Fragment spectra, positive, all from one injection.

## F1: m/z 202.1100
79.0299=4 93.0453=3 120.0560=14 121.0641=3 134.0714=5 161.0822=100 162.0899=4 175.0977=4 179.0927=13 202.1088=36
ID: Ion formula C10H12N5+; adduct and structure open. Estimated probability 0.99. Elutes at 84.2 min.
Peak formulas, by exact mass: 79.0299 C4H3N2+; 120.0560 C6H6N3+ (loss of C4H6N2); 134.0714 C7H8N3+ (loss of C3H4N2); 161.0822 C8H9N4+ (loss of C2H3N); 202.1088 C10H12N5+ (precursor)

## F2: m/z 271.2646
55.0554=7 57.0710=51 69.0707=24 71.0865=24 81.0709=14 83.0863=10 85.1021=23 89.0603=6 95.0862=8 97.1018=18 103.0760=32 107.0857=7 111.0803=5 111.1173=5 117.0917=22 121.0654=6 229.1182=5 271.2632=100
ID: C17H35O2+; most likely C17H34O2 as [M+H]+. No structure assigned. Estimated probability 0.96. Elutes at 84.2 min.
Possible structures for C17H34O2 [M+H]+ (probability): Methyl hexadecanoate, CCCCCCCCCCCCCCCC(=O)OC: 37%; not listed: 63%
Peak formulas, by exact mass: 55.0554 C4H7+; 57.0710 C4H9+; 69.0707 C5H9+; 71.0865 C5H11+; 81.0709 C6H9+; 83.0863 C6H11+; 85.1021 C6H13+; 95.0862 C7H11+; 97.1018 C7H13+; 103.0760 C5H11O2+; 107.0857 C8H11+; 111.0803 C7H11O+; 111.1173 C8H15+; 117.0917 C6H13O2+; 271.2632 C17H35O2+ (precursor)

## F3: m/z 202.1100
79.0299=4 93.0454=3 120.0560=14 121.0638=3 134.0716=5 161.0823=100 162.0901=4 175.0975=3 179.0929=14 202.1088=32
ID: Ion formula C10H12N5+; adduct and structure open. Estimated probability 0.99. Elutes at 84.3 min.
Peak formulas, by exact mass: 79.0299 C4H3N2+; 120.0560 C6H6N3+ (loss of C4H6N2); 134.0716 C7H8N3+ (loss of C3H4N2); 161.0823 C8H9N4+ (loss of C2H3N); 202.1088 C10H12N5+ (precursor)

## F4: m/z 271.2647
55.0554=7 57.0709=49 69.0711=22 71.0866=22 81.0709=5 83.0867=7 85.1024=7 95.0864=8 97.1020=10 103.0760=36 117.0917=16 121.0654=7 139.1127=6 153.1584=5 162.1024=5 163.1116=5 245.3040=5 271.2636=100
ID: C17H35O2+; most likely C17H34O2 as [M+H]+. No structure assigned. Estimated probability 0.97. Elutes at 84.3 min.
Peak formulas, by exact mass: 55.0554 C4H7+; 57.0709 C4H9+; 69.0711 C5H9+; 71.0866 C5H11+; 81.0709 C6H9+; 83.0867 C6H11+; 85.1024 C6H13+; 95.0864 C7H11+; 97.1020 C7H13+; 103.0760 C5H11O2+; 117.0917 C6H13O2+; 139.1127 C9H15O+; 271.2636 C17H35O2+ (precursor)

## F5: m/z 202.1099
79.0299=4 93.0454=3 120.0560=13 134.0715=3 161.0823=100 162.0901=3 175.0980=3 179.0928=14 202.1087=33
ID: Ion formula C10H12N5+; adduct and structure open. Estimated probability 0.99. Elutes at 84.3 min.
Peak formulas, by exact mass: 79.0299 C4H3N2+; 120.0560 C6H6N3+ (loss of C4H6N2); 161.0823 C8H9N4+ (loss of C2H3N); 202.1087 C10H12N5+ (precursor)

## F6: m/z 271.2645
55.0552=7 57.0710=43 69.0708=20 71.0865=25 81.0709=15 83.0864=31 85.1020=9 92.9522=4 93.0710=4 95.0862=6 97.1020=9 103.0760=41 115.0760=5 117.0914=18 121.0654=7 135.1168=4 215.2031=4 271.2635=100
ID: C17H35O2+; most likely C17H34O2 as [M+H]+. No structure assigned. Estimated probability 0.95. Elutes at 84.3 min.
Possible structures for C17H34O2 [M+H]+ (probability): Methyl hexadecanoate, CCCCCCCCCCCCCCCC(=O)OC: 37%; not listed: 63%
Peak formulas, by exact mass: 55.0552 C4H7+; 57.0710 C4H9+; 69.0708 C5H9+; 71.0865 C5H11+; 81.0709 C6H9+; 83.0864 C6H11+; 85.1020 C6H13+; 93.0710 C7H9+; 95.0862 C7H11+; 97.1020 C7H13+; 103.0760 C5H11O2+; 115.0760 C6H11O2+; 117.0914 C6H13O2+; 135.1168 C10H15+; 271.2635 C17H35O2+ (precursor)

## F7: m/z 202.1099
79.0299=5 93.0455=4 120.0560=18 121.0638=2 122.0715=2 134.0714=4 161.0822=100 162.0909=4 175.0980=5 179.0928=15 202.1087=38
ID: Ion formula C10H12N5+; adduct and structure open. Estimated probability 0.99. Elutes at 84.3 min.
Peak formulas, by exact mass: 79.0299 C4H3N2+; 120.0560 C6H6N3+ (loss of C4H6N2); 134.0714 C7H8N3+ (loss of C3H4N2); 161.0822 C8H9N4+ (loss of C2H3N); 175.0980 C9H11N4+ (loss of HCN); 202.1087 C10H12N5+ (precursor)

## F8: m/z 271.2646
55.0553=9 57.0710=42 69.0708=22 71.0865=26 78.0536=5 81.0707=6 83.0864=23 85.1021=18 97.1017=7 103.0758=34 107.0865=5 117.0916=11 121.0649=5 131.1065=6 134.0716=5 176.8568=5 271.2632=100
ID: C17H35O2+; most likely C17H34O2 as [M+H]+. No structure assigned. Estimated probability 0.95. Elutes at 84.3 min.
Possible structures for C17H34O2 [M+H]+ (probability): Methyl hexadecanoate, CCCCCCCCCCCCCCCC(=O)OC: 37%; not listed: 63%
Peak formulas, by exact mass: 55.0553 C4H7+; 57.0710 C4H9+; 69.0708 C5H9+; 71.0865 C5H11+; 81.0707 C6H9+; 83.0864 C6H11+; 85.1021 C6H13+; 97.1017 C7H13+; 103.0758 C5H11O2+; 107.0865 C8H11+; 117.0916 C6H13O2+; 131.1065 C7H15O2+; 271.2632 C17H35O2+ (precursor)

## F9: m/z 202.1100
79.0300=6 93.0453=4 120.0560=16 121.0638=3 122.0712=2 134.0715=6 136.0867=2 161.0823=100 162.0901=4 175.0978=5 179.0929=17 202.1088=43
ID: Ion formula C10H12N5+; adduct and structure open. Estimated probability 0.99. Elutes at 84.4 min.
Peak formulas, by exact mass: 79.0300 C4H3N2+; 120.0560 C6H6N3+ (loss of C4H6N2); 134.0715 C7H8N3+ (loss of C3H4N2); 161.0823 C8H9N4+ (loss of C2H3N); 202.1088 C10H12N5+ (precursor)

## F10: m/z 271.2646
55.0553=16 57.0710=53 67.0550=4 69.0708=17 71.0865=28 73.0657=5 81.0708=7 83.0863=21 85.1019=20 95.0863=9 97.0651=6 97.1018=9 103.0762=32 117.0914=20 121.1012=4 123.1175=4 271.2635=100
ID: C17H35O2+; most likely C17H34O2 as [M+H]+. No structure assigned. Estimated probability 0.97. Elutes at 84.4 min.
Possible structures for C17H34O2 [M+H]+ (probability): Methyl hexadecanoate, CCCCCCCCCCCCCCCC(=O)OC: 37%; not listed: 63%
Peak formulas, by exact mass: 55.0553 C4H7+; 57.0710 C4H9+; 67.0550 C5H7+; 69.0708 C5H9+; 71.0865 C5H11+; 73.0657 C4H9O+; 81.0708 C6H9+; 83.0863 C6H11+; 85.1019 C6H13+; 95.0863 C7H11+; 97.0651 C6H9O+; 97.1018 C7H13+; 103.0762 C5H11O2+; 117.0914 C6H13O2+; 121.1012 C9H13+; 123.1175 C9H15+; 271.2635 C17H35O2+ (precursor)

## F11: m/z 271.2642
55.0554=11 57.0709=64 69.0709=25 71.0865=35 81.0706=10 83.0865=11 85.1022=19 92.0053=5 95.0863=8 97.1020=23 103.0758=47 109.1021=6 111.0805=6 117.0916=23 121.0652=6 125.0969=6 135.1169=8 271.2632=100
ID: C17H35O2+; most likely C17H34O2 as [M+H]+. No structure assigned. Estimated probability 0.96. Elutes at 84.4 min.
Possible structures for C17H34O2 [M+H]+ (probability): Methyl hexadecanoate, CCCCCCCCCCCCCCCC(=O)OC: 37%; not listed: 63%
Peak formulas, by exact mass: 55.0554 C4H7+; 57.0709 C4H9+; 69.0709 C5H9+; 71.0865 C5H11+; 81.0706 C6H9+; 83.0865 C6H11+; 85.1022 C6H13+; 95.0863 C7H11+; 97.1020 C7H13+; 103.0758 C5H11O2+; 109.1021 C8H13+; 111.0805 C7H11O+; 117.0916 C6H13O2+; 125.0969 C8H13O+; 135.1169 C10H15+; 271.2632 C17H35O2+ (precursor)

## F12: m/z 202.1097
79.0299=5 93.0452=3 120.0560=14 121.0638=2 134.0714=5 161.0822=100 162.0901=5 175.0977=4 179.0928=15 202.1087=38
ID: Ion formula C10H12N5+; adduct and structure open. Estimated probability 0.99. Elutes at 84.4 min.
Peak formulas, by exact mass: 79.0299 C4H3N2+; 120.0560 C6H6N3+ (loss of C4H6N2); 134.0714 C7H8N3+ (loss of C3H4N2); 161.0822 C8H9N4+ (loss of C2H3N); 202.1087 C10H12N5+ (precursor)

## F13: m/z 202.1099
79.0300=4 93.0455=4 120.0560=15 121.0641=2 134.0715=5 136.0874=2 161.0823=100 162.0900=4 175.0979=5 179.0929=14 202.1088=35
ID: Ion formula C10H12N5+; adduct and structure open. Estimated probability 0.99. Elutes at 84.5 min.
Peak formulas, by exact mass: 120.0560 C6H6N3+ (loss of C4H6N2); 134.0715 C7H8N3+ (loss of C3H4N2); 161.0823 C8H9N4+ (loss of C2H3N); 175.0979 C9H11N4+ (loss of HCN); 202.1088 C10H12N5+ (precursor)

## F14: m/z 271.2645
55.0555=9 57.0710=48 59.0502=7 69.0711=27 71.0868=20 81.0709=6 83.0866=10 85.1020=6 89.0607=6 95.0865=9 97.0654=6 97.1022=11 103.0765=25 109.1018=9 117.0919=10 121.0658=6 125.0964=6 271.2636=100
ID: C17H35O2+; most likely C17H34O2 as [M+H]+. No structure assigned. Class: Fatty Acyls. Estimated probability 0.96. Elutes at 84.5 min.
Possible structures for C17H34O2 [M+H]+ (probability): Methyl hexadecanoate, CCCCCCCCCCCCCCCC(=O)OC: 37%; not listed: 63%
Peak formulas, by exact mass: 55.0555 C4H7+; 57.0710 C4H9+; 59.0502 C3H7O+; 69.0711 C5H9+; 71.0868 C5H11+; 81.0709 C6H9+; 83.0866 C6H11+; 85.1020 C6H13+; 95.0865 C7H11+; 97.0654 C6H9O+; 97.1022 C7H13+; 103.0765 C5H11O2+; 109.1018 C8H13+; 117.0919 C6H13O2+; 125.0964 C8H13O+; 271.2636 C17H35O2+ (precursor)

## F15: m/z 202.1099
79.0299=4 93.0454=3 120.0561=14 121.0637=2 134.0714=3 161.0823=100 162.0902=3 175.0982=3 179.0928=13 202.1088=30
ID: Ion formula C10H12N5+; adduct and structure open. Estimated probability 0.99. Elutes at 84.5 min.
Peak formulas, by exact mass: 120.0561 C6H6N3+ (loss of C4H6N2); 161.0823 C8H9N4+ (loss of C2H3N); 202.1088 C10H12N5+ (precursor)

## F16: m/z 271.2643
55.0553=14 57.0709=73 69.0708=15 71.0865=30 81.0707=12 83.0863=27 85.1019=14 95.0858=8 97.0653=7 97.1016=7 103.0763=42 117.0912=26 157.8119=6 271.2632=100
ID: C17H35O2+; most likely C17H34O2 as [M+H]+. No structure assigned. Class: Fatty Acyls. Estimated probability 0.96. Elutes at 84.5 min.
Possible structures for C17H34O2 [M+H]+ (probability): Methyl hexadecanoate, CCCCCCCCCCCCCCCC(=O)OC: 37%; not listed: 63%
Peak formulas, by exact mass: 55.0553 C4H7+; 57.0709 C4H9+; 69.0708 C5H9+; 71.0865 C5H11+; 81.0707 C6H9+; 83.0863 C6H11+; 85.1019 C6H13+; 95.0858 C7H11+; 97.0653 C6H9O+; 97.1016 C7H13+; 103.0763 C5H11O2+; 117.0912 C6H13O2+; 271.2632 C17H35O2+ (precursor)

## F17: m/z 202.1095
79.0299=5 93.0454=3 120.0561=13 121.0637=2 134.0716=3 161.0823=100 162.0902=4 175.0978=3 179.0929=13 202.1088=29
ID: Ion formula C10H12N5+; adduct and structure open. Estimated probability 0.99. Elutes at 84.5 min.
Peak formulas, by exact mass: 79.0299 C4H3N2+; 120.0561 C6H6N3+ (loss of C4H6N2); 161.0823 C8H9N4+ (loss of C2H3N); 202.1088 C10H12N5+ (precursor)

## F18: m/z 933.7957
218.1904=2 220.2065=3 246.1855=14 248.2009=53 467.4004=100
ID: Not annotated. Elutes at 84.5 min.

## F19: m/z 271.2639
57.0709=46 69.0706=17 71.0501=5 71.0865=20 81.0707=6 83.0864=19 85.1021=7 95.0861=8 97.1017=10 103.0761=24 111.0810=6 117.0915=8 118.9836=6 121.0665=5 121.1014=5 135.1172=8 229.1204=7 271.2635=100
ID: C17H35O2+; most likely C17H34O2 as [M+H]+. No structure assigned. Class: Fatty Acyls. Estimated probability 0.95. Elutes at 84.5 min.
Possible structures for C17H34O2 [M+H]+ (probability): Methyl hexadecanoate, CCCCCCCCCCCCCCCC(=O)OC: 37%; not listed: 63%
Peak formulas, by exact mass: 57.0709 C4H9+; 69.0706 C5H9+; 71.0501 C4H7O+; 71.0865 C5H11+; 81.0707 C6H9+; 83.0864 C6H11+; 85.1021 C6H13+; 95.0861 C7H11+; 97.1017 C7H13+; 103.0761 C5H11O2+; 111.0810 C7H11O+; 117.0915 C6H13O2+; 121.1014 C9H13+; 135.1172 C10H15+; 271.2635 C17H35O2+ (precursor)

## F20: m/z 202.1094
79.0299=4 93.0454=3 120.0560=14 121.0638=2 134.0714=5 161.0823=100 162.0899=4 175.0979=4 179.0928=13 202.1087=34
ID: Ion formula C10H12N5+; adduct and structure open. Estimated probability 0.99. Elutes at 84.5 min.
Peak formulas, by exact mass: 79.0299 C4H3N2+; 120.0560 C6H6N3+ (loss of C4H6N2); 134.0714 C7H8N3+ (loss of C3H4N2); 161.0823 C8H9N4+ (loss of C2H3N); 202.1087 C10H12N5+ (precursor)

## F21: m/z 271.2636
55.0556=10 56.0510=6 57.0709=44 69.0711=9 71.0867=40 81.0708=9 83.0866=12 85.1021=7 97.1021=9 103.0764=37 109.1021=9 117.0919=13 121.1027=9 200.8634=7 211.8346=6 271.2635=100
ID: C17H35O2+; most likely C17H34O2 as [M+H]+. No structure assigned. Estimated probability 0.94. Elutes at 84.5 min.
Possible structures for C17H34O2 [M+H]+ (probability): Methyl hexadecanoate, CCCCCCCCCCCCCCCC(=O)OC: 36%; not listed: 64%
Peak formulas, by exact mass: 57.0709 C4H9+; 69.0711 C5H9+; 71.0867 C5H11+; 81.0708 C6H9+; 83.0866 C6H11+; 85.1021 C6H13+; 97.1021 C7H13+; 103.0764 C5H11O2+; 109.1021 C8H13+; 117.0919 C6H13O2+; 121.1027 C9H13+; 271.2635 C17H35O2+ (precursor)

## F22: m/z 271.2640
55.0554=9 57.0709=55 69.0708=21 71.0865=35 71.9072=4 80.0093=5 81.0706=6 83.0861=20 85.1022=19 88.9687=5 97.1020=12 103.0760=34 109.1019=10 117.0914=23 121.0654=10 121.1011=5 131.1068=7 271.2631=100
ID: C17H35O2+; most likely C17H34O2 as [M+H]+. No structure assigned. Estimated probability 0.95. Elutes at 84.6 min.
Possible structures for C17H34O2 [M+H]+ (probability): Methyl hexadecanoate, CCCCCCCCCCCCCCCC(=O)OC: 37%; not listed: 63%
Peak formulas, by exact mass: 55.0554 C4H7+; 57.0709 C4H9+; 69.0708 C5H9+; 71.0865 C5H11+; 81.0706 C6H9+; 83.0861 C6H11+; 85.1022 C6H13+; 97.1020 C7H13+; 103.0760 C5H11O2+; 109.1019 C8H13+; 117.0914 C6H13O2+; 121.1011 C9H13+; 131.1068 C7H15O2+; 271.2631 C17H35O2+ (precursor)

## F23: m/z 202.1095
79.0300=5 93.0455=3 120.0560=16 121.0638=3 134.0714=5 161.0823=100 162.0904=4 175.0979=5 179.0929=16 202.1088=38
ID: Ion formula C10H12N5+; adduct and structure open. Estimated probability 0.99. Elutes at 84.6 min.
Peak formulas, by exact mass: 79.0300 C4H3N2+; 120.0560 C6H6N3+ (loss of C4H6N2); 134.0714 C7H8N3+ (loss of C3H4N2); 161.0823 C8H9N4+ (loss of C2H3N); 175.0979 C9H11N4+ (loss of HCN); 202.1088 C10H12N5+ (precursor)

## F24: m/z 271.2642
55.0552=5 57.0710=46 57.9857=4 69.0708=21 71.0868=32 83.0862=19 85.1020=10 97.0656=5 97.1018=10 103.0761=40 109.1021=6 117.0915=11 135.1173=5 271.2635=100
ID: C17H35O2+; most likely C17H34O2 as [M+H]+. No structure assigned. Estimated probability 0.98. Elutes at 84.6 min.
Peak formulas, by exact mass: 55.0552 C4H7+; 57.0710 C4H9+; 69.0708 C5H9+; 71.0868 C5H11+; 83.0862 C6H11+; 85.1020 C6H13+; 97.0656 C6H9O+; 97.1018 C7H13+; 103.0761 C5H11O2+; 109.1021 C8H13+; 117.0915 C6H13O2+; 135.1173 C10H15+; 271.2635 C17H35O2+ (precursor)

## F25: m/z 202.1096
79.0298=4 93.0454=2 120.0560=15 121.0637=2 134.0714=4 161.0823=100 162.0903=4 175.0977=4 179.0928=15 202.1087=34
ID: Ion formula C10H12N5+; adduct and structure open. Estimated probability 0.99. Elutes at 84.6 min.
Peak formulas, by exact mass: 79.0298 C4H3N2+; 120.0560 C6H6N3+ (loss of C4H6N2); 134.0714 C7H8N3+ (loss of C3H4N2); 161.0823 C8H9N4+ (loss of C2H3N); 202.1087 C10H12N5+ (precursor)

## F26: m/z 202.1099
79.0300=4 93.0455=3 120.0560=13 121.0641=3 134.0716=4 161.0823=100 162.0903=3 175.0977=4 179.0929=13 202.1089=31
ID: Ion formula C10H12N5+; adduct and structure open. Estimated probability 1.00. Elutes at 84.6 min.
Peak formulas, by exact mass: 79.0300 C4H3N2+; 120.0560 C6H6N3+ (loss of C4H6N2); 161.0823 C8H9N4+ (loss of C2H3N); 202.1089 C10H12N5+ (precursor)

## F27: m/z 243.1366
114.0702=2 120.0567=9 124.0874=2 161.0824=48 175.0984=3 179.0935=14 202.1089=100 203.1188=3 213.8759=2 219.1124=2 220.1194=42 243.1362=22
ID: Ion formula C12H15N6+; adduct and structure open. This ion alone may not settle the call. Estimated probability 0.98. Elutes at 84.6 min.
Peak formulas, by exact mass: 120.0567 C6H6N3+; 161.0824 C8H9N4+ (loss of C4H6N2); 202.1089 C10H12N5+ (loss of C2H3N); 243.1362 C12H15N6+ (precursor)

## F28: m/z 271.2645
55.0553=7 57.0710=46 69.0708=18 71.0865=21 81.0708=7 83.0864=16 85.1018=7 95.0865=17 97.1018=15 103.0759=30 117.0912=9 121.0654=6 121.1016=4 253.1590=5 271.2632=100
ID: C17H35O2+; most likely C17H34O2 as [M+H]+. No structure assigned. Estimated probability 0.98. Elutes at 84.6 min.
Peak formulas, by exact mass: 55.0553 C4H7+; 57.0710 C4H9+; 69.0708 C5H9+; 71.0865 C5H11+; 81.0708 C6H9+; 83.0864 C6H11+; 85.1018 C6H13+; 95.0865 C7H11+; 97.1018 C7H13+; 103.0759 C5H11O2+; 117.0912 C6H13O2+; 121.1016 C9H13+; 271.2632 C17H35O2+ (precursor)

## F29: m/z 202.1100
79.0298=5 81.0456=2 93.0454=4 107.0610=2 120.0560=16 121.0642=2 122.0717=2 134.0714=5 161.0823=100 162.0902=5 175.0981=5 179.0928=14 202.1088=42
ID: Ion formula C10H12N5+; adduct and structure open. Estimated probability 0.99. Elutes at 84.7 min.
Peak formulas, by exact mass: 79.0298 C4H3N2+; 120.0560 C6H6N3+ (loss of C4H6N2); 134.0714 C7H8N3+ (loss of C3H4N2); 161.0823 C8H9N4+ (loss of C2H3N); 175.0981 C9H11N4+ (loss of HCN); 202.1088 C10H12N5+ (precursor)

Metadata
Source: Streptomyces coelicolor
MS platform: Diones UltiMate 3000
Preparation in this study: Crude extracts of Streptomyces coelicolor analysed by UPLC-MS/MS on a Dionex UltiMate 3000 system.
Title: Streptomyces data August 2019
Repository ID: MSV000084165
